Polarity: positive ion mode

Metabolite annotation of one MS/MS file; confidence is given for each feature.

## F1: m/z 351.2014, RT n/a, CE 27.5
67.055;2%, 85.029;2%, 85.065;100% <C5H9O+>, 93.071;3%, 97.065;12% <C6H9O+>, 103.076;6% <C5H11O2+>, 107.086;4%, 153.127;7% <C10H17O+>, 171.138;10% <C10H19O2+>, 189.149;2%
Interpretation: Likely formula C16H30O8 ([M+H]+, ion C16H31O8+). Confidence 0.84.

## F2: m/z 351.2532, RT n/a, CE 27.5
55.055;18% <C4H7+>, 57.034;14% <C3H5O+>, 67.055;46% <C5H7+>, 69.071;14% <C5H9+>, 70.029;5%, 71.086;54% <C5H11+>, 79.055;40% <C6H7+>, 81.034;7% <C5H5O+>, 81.071;45% <C6H9+>, 83.050;11% <C5H7O+>, 83.086;10% <C6H11+>, 91.055;25% <C7H7+>, 93.070;50% <C7H9+>, 95.050;13% <C6H7O+>, 95.086;36% <C7H11+>, 97.065;9% <C6H9O+>, 99.081;35% <C6H11O+>, 105.070;21% <C8H9+>, 107.049;7% <C7H7O+>, 107.086;28% <C8H11+>, 109.102;10% <C8H13+>, 119.086;15% <C9H11+>, 121.101;23% <C9H13+>, 133.101;15% <C10H13+>, 135.117;36% <C10H15+>, 147.117;5% <C11H15+>, 149.132;11% <C11H17+>, 151.112;19% <C10H15O+>, 159.118;5% <C12H15+>, 161.132;11% <C12H17+>, 163.112;9% <C11H15O+>, 179.143;100% <C12H19O+>, 180.146;5%, 235.169;6% <C15H23O2+>, 277.217;42% <C18H29O2+>, 351.253;47% <precursor>
Interpretation: The ion is C21H35O4+. Confidence 1.00.

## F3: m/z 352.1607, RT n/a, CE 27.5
69.034;4%, 79.055;4%, 81.071;30% <C6H9+>, 85.029;7% <C4H5O2+>, 85.066;8% <C5H9O+>, 93.071;2%, 97.029;2%, 98.976;5%, 109.065;28% <C7H9O+>, 111.081;2%, 116.986;2%, 127.076;12% <C7H11O2+>, 137.060;15% <C8H9O2+>, 155.070;100% <C8H11O3+>, 156.074;3%, 173.081;38% <C8H13O4+>
Interpretation: Likely formula C14H22O9 ([M+NH4]+, ion C14H26NO9+). Confidence 0.98.

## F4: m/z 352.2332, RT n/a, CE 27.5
55.055;2%, 57.071;2%, 59.050;3%, 67.055;8% <C5H7+>, 69.071;6% <C5H9+>, 71.050;2%, 79.055;7% <C6H7+>, 81.071;100% <C6H9+>, 85.029;14% <C4H5O2+>, 91.055;3%, 93.070;3%, 95.086;34% <C7H11+>, 97.029;2%, 99.081;3%, 107.050;5% <C7H7O+>, 107.086;2%, 109.029;2%, 111.117;2%, 133.101;4%, 137.133;44% <C10H17+>, 145.050;5% <C6H9O4+>, 155.143;12% <C10H19O+>, 163.060;4%, 167.071;3%, 180.102;2%, 192.078;2%, 302.137;3%, 320.147;3%
Interpretation: Likely formula C16H30O7 ([M+NH4]+, ion C16H34NO7+). Confidence 0.97.

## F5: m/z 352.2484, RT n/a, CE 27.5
55.055;12% <C4H7+>, 56.050;9% <C3H6N+>, 60.045;14% <C2H6NO+>, 67.055;31% <C5H7+>, 69.071;30% <C5H9+>, 79.055;31% <C6H7+>, 80.050;17% <C5H6N+>, 81.071;26% <C6H9+>, 91.055;21% <C7H7+>, 93.070;27% <C7H9+>, 94.066;20% <C6H8N+>, 95.050;10% <C6H7O+>, 95.086;21% <C7H11+>, 105.070;26% <C8H9+>, 107.086;17% <C8H11+>, 108.081;9% <C7H10N+>, 109.102;9% <C8H13+>, 119.086;18% <C9H11+>, 121.101;17% <C9H13+>, 131.086;9% <C10H11+>, 133.101;15% <C10H13+>, 145.101;10% <C11H13+>, 147.117;10% <C11H15+>, 177.127;29% <C12H17O+>, 188.107;9% <C12H14NO+>, 204.138;13% <C13H18NO+>, 214.123;13%, 222.149;21% <C13H20NO2+>, 232.097;9%, 257.190;10% <C18H25O+>, 272.165;8% <C17H22NO2+>, 274.217;21% <C18H28NO+>, 275.200;37% <C18H27O2+>, 292.227;100% <C18H30NO2+>, 334.238;29% <C20H32NO3+>, 352.249;72% <precursor>
Interpretation: The ion is C20H34NO4+. Confidence 0.99.

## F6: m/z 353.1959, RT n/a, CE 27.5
55.055;2%, 69.034;19% <C4H5O+>, 69.071;15% <C5H9+>, 79.055;3%, 81.034;4%, 81.071;6% <C6H9+>, 83.050;3%, 85.029;15% <C4H5O2+>, 85.065;2%, 91.055;3%, 93.071;4%, 95.086;8% <C7H11+>, 97.029;2%, 105.070;5% <C8H9+>, 107.086;10% <C8H11+>, 109.065;2%, 111.081;4% <C7H11O+>, 119.086;5% <C9H11+>, 121.065;2%, 121.101;7% <C9H13+>, 123.081;4% <C8H11O+>, 127.039;5% <C6H7O3+>, 131.086;9% <C10H11+>, 133.101;8% <C10H13+>, 135.080;15% <C9H11O+>, 135.116;3%, 145.101;3%, 147.117;4% <C11H15+>, 149.096;6% <C10H13O+>, 149.133;2%, 158.109;3%, 163.148;3%, 173.133;18% <C13H17+>, 191.143;100% <C13H19O+>, 192.146;7%, 353.196;11% <precursor>
Interpretation: The ion is C19H29O6+. Confidence 0.99.

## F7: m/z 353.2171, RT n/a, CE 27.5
55.055;6% <C4H7+>, 57.071;10% <C4H9+>, 67.055;19% <C5H7+>, 69.071;17% <C5H9+>, 79.055;9% <C6H7+>, 81.071;100% <C6H9+>, 84.081;8%, 85.029;14% <C4H5O2+>, 85.065;26% <C5H9O+>, 89.039;4% <C7H5+>, 95.050;6% <C6H7O+>, 95.086;65% <C7H11+>, 99.081;10% <C6H11O+>, 105.070;5% <C8H9+>, 107.049;6% <C7H7O+>, 109.102;5% <C8H13+>, 117.034;7% <C8H5O+>, 117.070;4%, 118.065;9%, 119.086;4% <C9H11+>, 120.081;9%, 135.044;13% <C8H7O2+>, 137.133;45% <C10H17+>, 145.028;10% <C9H5O2+>, 146.060;16%, 152.107;5%, 155.143;26% <C10H19O+>, 163.039;64% <C9H7O3+>, 164.043;4%, 164.071;11%, 166.086;7%, 173.153;10% <C10H21O2+>, 188.071;9%, 191.164;64% <C10H23O3+>, 294.097;11%, 321.094;5%
Interpretation: Likely formula C16H32O8 ([M+H]+, ion C16H33O8+). Confidence 0.92.

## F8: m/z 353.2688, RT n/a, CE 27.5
55.055;10% <C4H7+>, 57.071;8%, 67.055;16% <C5H7+>, 69.071;21% <C5H9+>, 71.086;19%, 79.055;10% <C6H7+>, 81.071;30% <C6H9+>, 83.086;7% <C6H11+>, 91.055;7% <C7H7+>, 93.070;11% <C7H9+>, 95.050;7% <C6H7O+>, 95.086;24% <C7H11+>, 97.065;6% <C6H9O+>, 99.081;16%, 105.070;11% <C8H9+>, 107.086;10% <C8H11+>, 109.065;22% <C7H9O+>, 109.101;11% <C8H13+>, 119.086;11% <C9H11+>, 121.065;5%, 121.101;8% <C9H13+>, 131.085;7% <C10H11+>, 133.101;10% <C10H13+>, 135.080;4% <C9H11O+>, 135.117;5% <C10H15+>, 145.101;5% <C11H13+>, 163.112;5% <C11H15O+>, 165.128;41% <C11H17O+>, 177.128;5% <C12H17O+>, 209.190;13%, 289.253;17%, 307.264;6%, 317.247;73% <C21H33O2+>, 318.250;6%, 335.258;100% <C21H35O3+>, 336.262;7%
Interpretation: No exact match. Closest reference: FA 18:2;O3 ([M+H-H2O]+ 311.2217), shifted by +42.0470 (+C3H6). 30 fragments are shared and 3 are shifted. Ion formula C21H37O4+. The scaffold is a hypothesis.

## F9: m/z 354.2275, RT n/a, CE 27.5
55.055;6% <C4H7+>, 62.061;5%, 67.055;5% <C5H7+>, 69.034;2%, 69.071;3%, 79.055;8% <C6H7+>, 81.071;9% <C6H9+>, 83.086;3%, 91.055;5% <C7H7+>, 93.070;11% <C7H9+>, 95.050;2%, 95.086;3%, 105.070;5% <C8H9+>, 107.086;5% <C8H11+>, 109.065;21% <C7H9O+>, 111.081;100% <C7H11O+>, 112.084;3%, 121.101;5% <C9H13+>, 131.086;4%, 135.081;4% <C9H11O+>, 145.101;2%, 153.091;48% <C9H13O2+>, 154.095;2%, 276.232;2%, 277.215;2%, 291.196;5% <C18H27O3+>, 294.242;7%, 318.243;3%, 336.253;3%, 354.227;2% <precursor>
Interpretation: The ion is C19H32NO5+. Confidence 0.95.

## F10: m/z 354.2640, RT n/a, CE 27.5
55.055;12% <C4H7+>, 57.034;5% <C3H5O+>, 67.055;53% <C5H7+>, 69.034;9% <C4H5O+>, 69.071;12% <C5H9+>, 71.050;5% <C4H7O+>, 79.055;18% <C6H7+>, 81.070;57% <C6H9+>, 83.050;24% <C5H7O+>, 83.086;5% <C6H11+>, 85.065;4% <C5H9O+>, 91.055;40% <C7H7+>, 93.071;36% <C7H9+>, 95.050;9% <C6H7O+>, 95.086;12% <C7H11+>, 105.070;47% <C8H9+>, 107.049;5% <C7H7O+>, 107.086;39% <C8H11+>, 109.065;8% <C7H9O+>, 109.102;54% <C8H13+>, 119.086;5% <C9H11+>, 121.101;6% <C9H13+>, 123.117;22% <C9H15+>, 131.086;8% <C10H11+>, 133.101;100% <C10H13+>, 149.096;6% <C10H13O+>, 151.112;98% <C10H15O+>, 161.096;6% <C11H13O+>, 177.091;8% <C11H13O2+>, 179.107;15% <C11H15O2+>, 197.154;35% <C12H21O2+>, 225.148;7% <C13H21O3+>, 263.200;5% <C17H27O2+>, 273.186;12% <C18H25O2+>, 291.195;14%, 319.226;10%
Interpretation: Likely formula C20H32O4 ([M+NH4]+, ion C20H36NO4+). Confidence 0.92.

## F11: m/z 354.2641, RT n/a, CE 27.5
55.055;9% <C4H7+>, 62.061;22% <C2H8NO+>, 67.055;25% <C5H7+>, 69.071;7% <C5H9+>, 79.055;17% <C6H7+>, 81.034;7% <C5H5O+>, 81.071;22% <C6H9+>, 91.055;21% <C7H7+>, 93.070;17% <C7H9+>, 95.050;5% <C6H7O+>, 95.086;16% <C7H11+>, 105.070;21% <C8H9+>, 107.086;8% <C8H11+>, 109.065;4% <C7H9O+>, 109.102;8% <C8H13+>, 117.070;7% <C9H9+>, 119.086;16% <C9H11+>, 121.101;7% <C9H13+>, 131.086;9% <C10H11+>, 133.101;8% <C10H13+>, 136.076;4% <C8H10NO+>, 137.096;4% <C9H13O+>, 141.070;4% <C11H9+>, 145.101;7% <C11H13+>, 147.117;6% <C11H15+>, 163.039;5% <C9H7O3+>, 173.132;4% <C13H17+>, 197.060;5%, 199.039;15%, 213.054;5%, 225.055;8%, 267.138;6%, 275.201;12% <C18H27O2+>, 319.131;4%, 337.143;15%, 354.264;100% <precursor>
Interpretation: The ion is C20H36NO4+. Confidence 0.99.

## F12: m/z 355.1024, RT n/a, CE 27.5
89.039;6% <C7H5+>, 107.049;2% <C7H7O+>, 117.034;9% <C8H5O+>, 135.044;16% <C8H7O2+>, 145.028;12% <C9H5O2+>, 163.039;100% <C9H7O3+>, 164.042;2%
Interpretation: Level 2: Chlorogenic Acid | C16H18O9 | [M+H]+ | O=C(C=Cc1ccc(O)c(O)c1)OC1CC(O)(C(=O)O)CC(O)C1O The spectrum does not separate it from Cryptochlorogenic acid (O=C(C=Cc1ccc(O)c(O)c1)OC1C(O)CC(O)(C(=O)O)CC1O).

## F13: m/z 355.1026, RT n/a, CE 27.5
89.039;5% <C7H5+>, 117.034;9% <C8H5O+>, 135.044;15% <C8H7O2+>, 145.028;11% <C9H5O2+>, 163.039;100% <C9H7O3+>, 164.043;2%
Interpretation: Level 2: Chlorogenic Acid | C16H18O9 | [M+H]+ | O=C(C=Cc1ccc(O)c(O)c1)OC1CC(O)(C(=O)O)CC(O)C1O The isomer Cryptochlorogenic acid (O=C(C=Cc1ccc(O)c(O)c1)OC1C(O)CC(O)(C(=O)O)CC1O) fits about as well.

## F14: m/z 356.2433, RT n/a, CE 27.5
55.019;13% <C3H3O+>, 55.055;20% <C4H7+>, 56.966;36%, 57.034;14% <C3H5O+>, 67.055;76% <C5H7+>, 69.071;17% <C5H9+>, 79.055;41% <C6H7+>, 81.071;70% <C6H9+>, 83.050;39% <C5H7O+>, 85.065;11% <C5H9O+>, 91.055;59% <C7H7+>, 93.070;44% <C7H9+>, 95.050;27% <C6H7O+>, 95.086;22% <C7H11+>, 97.065;88% <C6H9O+>, 105.070;54% <C8H9+>, 107.086;47% <C8H11+>, 109.065;21% <C7H9O+>, 109.102;57% <C8H13+>, 110.976;16%, 111.081;17% <C7H11O+>, 119.086;11% <C9H11+>, 123.117;14% <C9H15+>, 128.986;19%, 131.086;14% <C10H11+>, 133.101;100% <C10H13+>, 146.997;11%, 149.097;11% <C10H13O+>, 151.112;68% <C10H15O+>, 177.091;14% <C11H13O2+>, 183.138;13% <C11H19O2+>, 289.180;25% <C18H25O3+>, 315.163;58%, 321.206;14% <C19H29O4+>, 333.173;96%, 351.184;22%
Interpretation: Likely formula C19H30O5 ([M+NH4]+, ion C19H34NO5+). Confidence 0.95.

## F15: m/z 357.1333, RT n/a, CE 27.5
94.042;3%, 103.055;6% <C8H7+>, 117.070;4%, 122.036;9%, 128.062;4%, 129.070;13% <C10H9+>, 130.042;4%, 131.049;13% <C9H7O+>, 137.060;100% <C8H9O2+>, 145.065;6% <C10H9O+>, 147.044;6% <C9H7O2+>, 151.039;4% <C8H7O3+>, 157.065;8% <C11H9O+>, 160.052;4%, 161.060;8% <C10H9O2+>, 162.067;14% <C10H10O2+•>, 163.076;6% <C10H11O2+>, 165.055;5% <C9H9O3+>, 174.068;12% <C11H10O2+•>, 175.075;18% <C11H11O2+>, 181.050;4%, 187.076;7% <C12H11O2+>, 189.055;5% <C11H9O3+>, 189.091;21% <C12H13O2+>, 205.086;32% <C12H13O3+>, 215.069;4%, 219.081;6% <C16H11O+>, 233.080;22%, 247.076;5% <C17H11O2+>, 261.091;4%, 279.101;4%, 293.116;3%, 307.097;8% <C19H15O4+>, 321.112;5% <C20H17O4+>, 339.123;10% <C20H19O5+>, 357.133;22% <precursor>
Interpretation: The ion is C20H21O6+. Confidence 1.00.

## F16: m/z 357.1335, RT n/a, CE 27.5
70.066;3%, 95.050;3%, 107.050;4%, 122.036;6%, 130.065;4%, 137.060;100% <C8H9O2+>, 138.063;3%, 143.049;7% <C10H7O+>, 151.039;17% <C8H7O3+>, 175.076;3%, 203.070;3%, 205.086;2%, 325.106;4%, 327.123;13% <C19H19O5+>, 357.133;30% <precursor>
Interpretation: The ion is C20H21O6+. Confidence 1.00.
Ranked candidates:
- Pluviatilol, COc1cc(C2OCC3C(c4ccc5c(c4)OCO5)OCC23)ccc1O as [M+H]+, p=0.30
- 6-hydroxypinoresinol, COc1cc(C2OCC3C2COC3(O)c2ccc(O)c(OC)c2)ccc1O as [M+H-H2O]+, p=0.22
- 4alpha-hydroxypinoresinol, COc1cc(C2OC(O)C3C(c4ccc(O)c(OC)c4)OCC23)ccc1O as [M+H-H2O]+, p=0.08
- COc1cc(C2OCC3(OC3c3ccc(O)c(OC)c3)C2CO)ccc1O as [M+H-H2O]+, p=0.05
- other, p=0.35

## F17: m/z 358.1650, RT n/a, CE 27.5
72.081;3% <C4H10N+>, 79.055;23% <C6H7+>, 86.097;5% <C5H12N+>, 91.055;1%, 93.070;2% <C7H9+>, 95.050;2%, 103.055;52% <C8H7+>, 104.058;2%, 105.070;4% <C8H9+>, 107.049;27% <C7H7O+>, 118.065;2%, 121.065;1%, 127.039;2% <C6H7O3+>, 131.049;20% <C9H7O+>, 137.060;2%, 138.063;1%, 146.060;9% <C9H8NO+>, 149.060;2%, 151.039;2% <C8H7O3+>, 178.086;32% <C10H12NO2+>, 179.090;1%, 185.165;3%, 197.081;1%, 210.112;20% <C11H16NO3+>, 211.115;1%, 326.139;10% <C19H20NO4+>, 358.165;100% <precursor>
Interpretation: The ion is C20H24NO5+. Confidence 0.99.

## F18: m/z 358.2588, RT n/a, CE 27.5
55.055;23% <C4H7+>, 67.055;90% <C5H7+>, 69.071;13% <C5H9+>, 71.050;39% <C4H7O+>, 79.055;26% <C6H7+>, 81.071;55% <C6H9+>, 83.050;11% <C5H7O+>, 83.086;13% <C6H11+>, 87.045;9% <C4H7O2+>, 91.055;56% <C7H7+>, 93.070;47% <C7H9+>, 95.050;12% <C6H7O+>, 95.086;51% <C7H11+>, 105.070;32% <C8H9+>, 107.086;22% <C8H11+>, 109.102;83% <C8H13+>, 111.081;16% <C7H11O+>, 119.086;42% <C9H11+>, 121.102;12% <C9H13+>, 123.081;11% <C8H11O+>, 131.086;9% <C10H11+>, 133.101;73% <C10H13+>, 137.096;44% <C9H13O+>, 151.112;27% <C10H15O+>, 155.107;29% <C9H15O2+>, 161.096;24% <C11H13O+>, 169.122;11% <C10H17O2+>, 173.117;100% <C9H17O3+>, 179.106;45% <C11H15O2+>, 187.133;29% <C10H19O3+>, 211.134;12% <C12H19O3+>, 273.185;19% <C18H25O2+>, 277.180;9% <C17H25O3+>, 291.195;29%, 309.207;10% <C18H29O4+>, 335.191;29%
Interpretation: The ion is C19H36NO5+. Confidence 1.00.
